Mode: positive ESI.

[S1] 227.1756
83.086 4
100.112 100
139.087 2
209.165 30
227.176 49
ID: Fragments: 209.165 C12H21N2O+, 100.112 C6H14N+. Ion formula C12H23N2O2+; adduct and structure open. RT = 0.1 min

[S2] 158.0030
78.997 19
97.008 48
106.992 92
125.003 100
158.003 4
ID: Unassigned. RT = 0.5 min

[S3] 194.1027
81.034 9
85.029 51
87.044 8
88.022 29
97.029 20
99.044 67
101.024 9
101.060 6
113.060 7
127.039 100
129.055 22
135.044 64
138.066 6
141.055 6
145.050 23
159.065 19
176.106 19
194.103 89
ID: Peaks explained: 127.039 C6H7O3+, 99.044 C5H7O2+. C7H16NO5+; most likely C7H12O5 as [M+NH4]+. No structure assigned. RT = 0.7 min

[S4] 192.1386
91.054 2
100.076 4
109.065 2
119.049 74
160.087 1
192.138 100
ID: Assigned ions: 119.049 C8H7O+, 100.076 C5H10NO+. Ion formula C12H18NO+; adduct and structure open. Class: Benzene and substituted derivatives. RT = 0.7 min

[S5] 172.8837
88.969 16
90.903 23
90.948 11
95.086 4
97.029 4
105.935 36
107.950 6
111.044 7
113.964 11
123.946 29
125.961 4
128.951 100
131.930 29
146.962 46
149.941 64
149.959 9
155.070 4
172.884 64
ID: Unknown. RT = 0.8 min

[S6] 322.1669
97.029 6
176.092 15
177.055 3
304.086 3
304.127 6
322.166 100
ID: No confident match or formula. RT = 0.8 min

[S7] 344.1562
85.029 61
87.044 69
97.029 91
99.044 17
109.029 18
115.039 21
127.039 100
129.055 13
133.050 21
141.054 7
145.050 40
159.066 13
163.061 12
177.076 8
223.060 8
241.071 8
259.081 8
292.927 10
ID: Peaks explained: 127.039 C6H7O3+, 97.029 C5H5O2+. C12H26NO10+; most likely C12H22O10 as [M+NH4]+. No structure assigned. Class: Organooxygen compounds. RT = 0.9 min

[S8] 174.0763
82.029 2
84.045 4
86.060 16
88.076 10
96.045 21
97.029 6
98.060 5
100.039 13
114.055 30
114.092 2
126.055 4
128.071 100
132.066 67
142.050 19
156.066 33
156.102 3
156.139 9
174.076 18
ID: Fragment formulas: 156.066 C7H10NO3+, 132.066 C5H10NO3+, 128.071 C6H10NO2+, 114.055 C5H8NO2+. C7H12NO4+; most likely C7H11NO4 as [M+H]+. No structure assigned. RT = 0.9 min

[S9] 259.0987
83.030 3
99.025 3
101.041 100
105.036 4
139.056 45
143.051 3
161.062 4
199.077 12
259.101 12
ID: No annotation. RT = 0.9 min

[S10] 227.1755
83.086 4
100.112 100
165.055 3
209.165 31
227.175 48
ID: Ion formula C12H23N2O2+; adduct and structure open. RT = 1.1 min

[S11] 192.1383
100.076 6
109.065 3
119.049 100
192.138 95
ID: Main product ions: 119.049 C8H7O+, 100.076 C5H10NO+. Ion formula C12H18NO+; adduct and structure open. Class: Benzene and substituted derivatives. RT = 1.2 min

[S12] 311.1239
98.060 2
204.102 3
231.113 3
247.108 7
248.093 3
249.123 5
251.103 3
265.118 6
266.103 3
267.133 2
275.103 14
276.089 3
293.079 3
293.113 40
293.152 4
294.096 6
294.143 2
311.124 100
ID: Fragments: 293.113 C14H17N2O5+, 275.103 C14H15N2O4+, 265.118 C13H17N2O4+, 247.108 C13H15N2O3+. C14H19N2O6+; most likely C14H18N2O6 as [M+H]+. No structure assigned. RT = 1.2 min

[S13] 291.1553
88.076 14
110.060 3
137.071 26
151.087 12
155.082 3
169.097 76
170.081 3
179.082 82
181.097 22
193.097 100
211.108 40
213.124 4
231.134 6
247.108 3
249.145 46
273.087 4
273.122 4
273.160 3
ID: Fragment formulas: 193.097 C10H13N2O2+, 179.082 C9H11N2O2+, 169.097 C8H13N2O2+. C12H23N2O6+; most likely C12H22N2O6 as [M+H]+. No structure assigned. RT = 1.2 min

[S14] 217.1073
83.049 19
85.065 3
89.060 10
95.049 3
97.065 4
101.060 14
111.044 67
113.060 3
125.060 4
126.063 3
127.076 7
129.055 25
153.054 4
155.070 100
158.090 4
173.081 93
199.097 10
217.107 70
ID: Fragment formulas: 173.081 C8H13O4+, 155.070 C8H11O3+. Ion formula C10H17O5+; adduct and structure open. RT = 1.2 min

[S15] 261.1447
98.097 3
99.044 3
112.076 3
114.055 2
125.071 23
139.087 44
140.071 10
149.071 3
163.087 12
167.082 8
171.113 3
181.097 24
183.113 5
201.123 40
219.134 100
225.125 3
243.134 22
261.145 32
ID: Fragments: 219.134 C9H19N2O4+, 139.087 C7H11N2O+. C11H21N2O5+; most likely C11H20N2O5 as [M+H]+. No structure assigned. RT = 1.3 min.
Chance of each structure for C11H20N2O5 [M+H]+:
  pochonicine, CC(=O)NCC1C(O)C(O)C2C(O)CC(CO)N12: 0.12
  none of these: 0.88

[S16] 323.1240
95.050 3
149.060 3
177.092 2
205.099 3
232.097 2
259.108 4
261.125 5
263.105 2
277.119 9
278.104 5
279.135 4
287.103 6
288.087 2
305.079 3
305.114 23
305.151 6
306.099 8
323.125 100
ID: Main product ions: 305.114 C15H17N2O5+, 277.119 C14H17N2O4+. Ion formula C15H19N2O6+; adduct and structure open. RT = 1.3 min

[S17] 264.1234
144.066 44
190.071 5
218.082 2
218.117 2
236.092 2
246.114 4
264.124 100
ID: Main product ions: 246.114 C14H16NO3+, 236.092 C12H14NO4+, 218.082 C12H12NO3+, 144.066 C6H10NO3+. C14H18NO4+; most likely C14H17NO4 as [M+H]+. No structure assigned. RT = 1.3 min.
Chance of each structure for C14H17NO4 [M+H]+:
  2-morpholin-4-yl-4-oxo-4-phenylbutanoic acid, O=C(CC(C(=O)O)N1CCOCC1)c1ccccc1: 0.31
  none of these: 0.69

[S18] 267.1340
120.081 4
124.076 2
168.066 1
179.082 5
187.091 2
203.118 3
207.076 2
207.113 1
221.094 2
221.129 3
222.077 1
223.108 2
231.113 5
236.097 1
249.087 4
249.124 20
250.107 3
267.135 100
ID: Ion formula C13H19N2O4+; adduct and structure open. RT = 1.3 min

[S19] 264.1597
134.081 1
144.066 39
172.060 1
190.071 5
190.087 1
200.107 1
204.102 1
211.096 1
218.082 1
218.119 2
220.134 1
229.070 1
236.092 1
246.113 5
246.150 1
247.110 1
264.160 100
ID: Fragments: 218.119 C13H16NO2+, 144.066 C6H10NO3+. Ion formula C15H22NO3+; adduct and structure open. RT = 1.3 min

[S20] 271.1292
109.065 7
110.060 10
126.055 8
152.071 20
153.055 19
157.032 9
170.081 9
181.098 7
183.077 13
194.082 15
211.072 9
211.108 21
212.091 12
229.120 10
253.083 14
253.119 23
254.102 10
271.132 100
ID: No confident match or formula. RT = 1.4 min

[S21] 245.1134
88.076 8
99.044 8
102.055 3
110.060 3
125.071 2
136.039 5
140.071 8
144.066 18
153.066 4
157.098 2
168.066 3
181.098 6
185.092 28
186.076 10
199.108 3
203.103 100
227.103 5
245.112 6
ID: Fragment formulas: 203.103 C8H15N2O4+, 186.076 C8H12NO4+, 185.092 C8H13N2O3+, 144.066 C6H10NO3+, 140.071 C7H10NO2+, 88.076 C4H10NO+. Ion formula C10H17N2O5+; adduct and structure open. Class: Carboxylic acids and derivatives. RT = 1.4 min

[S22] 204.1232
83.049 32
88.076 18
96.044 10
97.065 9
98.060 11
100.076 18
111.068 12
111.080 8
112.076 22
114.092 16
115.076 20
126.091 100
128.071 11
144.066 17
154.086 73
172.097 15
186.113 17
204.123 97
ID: Main product ions: 154.086 C8H12NO2+, 126.091 C7H12NO+. Ion formula C9H18NO4+; adduct and structure open. RT = 1.4 min

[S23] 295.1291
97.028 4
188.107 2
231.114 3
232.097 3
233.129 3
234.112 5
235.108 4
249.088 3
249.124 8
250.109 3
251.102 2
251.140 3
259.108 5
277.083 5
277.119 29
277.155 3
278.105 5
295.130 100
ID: Fragment formulas: 277.119 C14H17N2O4+, 249.124 C13H17N2O3+, 234.112 C13H16NO3+. Ion formula C14H19N2O5+; adduct and structure open. RT = 1.4 min

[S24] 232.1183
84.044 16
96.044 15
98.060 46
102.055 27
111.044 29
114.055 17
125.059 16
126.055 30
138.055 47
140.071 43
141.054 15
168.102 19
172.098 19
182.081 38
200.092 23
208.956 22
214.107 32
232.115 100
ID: Fragment formulas: 214.107 C10H16NO4+, 182.081 C9H12NO3+, 140.071 C7H10NO2+, 138.055 C7H8NO2+, 126.055 C6H8NO2+, 98.060 C5H8NO+. Ion formula C10H18NO5+; adduct and structure open. RT = 1.5 min

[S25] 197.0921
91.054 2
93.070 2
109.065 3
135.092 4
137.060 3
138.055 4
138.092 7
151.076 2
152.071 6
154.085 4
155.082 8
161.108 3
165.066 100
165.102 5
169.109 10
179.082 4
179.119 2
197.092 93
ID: Assigned ions: 179.082 C9H11N2O2+, 165.066 C8H9N2O2+, 155.082 C7H11N2O2+, 152.071 C8H10NO2+, 138.092 C8H12NO+, 138.055 C7H8NO2+. Ion formula C9H13N2O3+; adduct and structure open. RT = 1.5 min

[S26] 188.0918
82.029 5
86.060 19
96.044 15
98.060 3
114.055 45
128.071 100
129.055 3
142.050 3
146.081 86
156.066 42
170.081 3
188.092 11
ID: Assigned ions: 156.066 C7H10NO3+, 146.081 C6H12NO3+, 128.071 C6H10NO2+, 114.055 C5H8NO2+. C8H14NO4+; most likely C8H13NO4 as [M+H]+. No structure assigned. RT = 1.5 min.
Chance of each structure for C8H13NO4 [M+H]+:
  methyl (2S,4R)-1-acetyl-4-hydroxypyrrolidine-2-carboxylate, COC(=O)C1CC(O)CN1C(C)=O: 0.08
  methyl (Z)-2-acetamido-4-methoxybut-2-enoate, COCC=C(NC(C)=O)C(=O)OC: 0.06
  none of these: 0.86

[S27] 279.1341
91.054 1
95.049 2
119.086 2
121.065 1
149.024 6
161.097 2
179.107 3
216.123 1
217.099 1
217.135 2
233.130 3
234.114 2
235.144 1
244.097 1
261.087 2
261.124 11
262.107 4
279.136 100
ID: Fragment formulas: 261.124 C14H17N2O3+, 149.024 C8H5O3+. Tentative composition C14H19N2O4+. RT = 1.5 min

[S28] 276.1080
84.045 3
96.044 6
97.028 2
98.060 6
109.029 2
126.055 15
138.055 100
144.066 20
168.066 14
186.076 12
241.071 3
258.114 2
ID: Fragment formulas: 144.066 C6H10NO3+, 138.055 C7H8NO2+, 126.055 C6H8NO2+. Ion formula C11H18NO7+; adduct and structure open. RT = 1.5 min

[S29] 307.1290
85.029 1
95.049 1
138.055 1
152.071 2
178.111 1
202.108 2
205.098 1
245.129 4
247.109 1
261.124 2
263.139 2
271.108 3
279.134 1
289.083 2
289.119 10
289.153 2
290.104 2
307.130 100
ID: Fragments: 289.119 C15H17N2O4+, 245.129 C14H17N2O2+. Ion formula C15H19N2O5+; adduct and structure open. RT = 1.5 min

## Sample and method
Source given for the study: environmental samples
MS platform: Q Exactive
Setting: coral reef
Material: reef water dissolved organic matter
Data set: Moorea2021 Diel PearlJam Recharge
Repository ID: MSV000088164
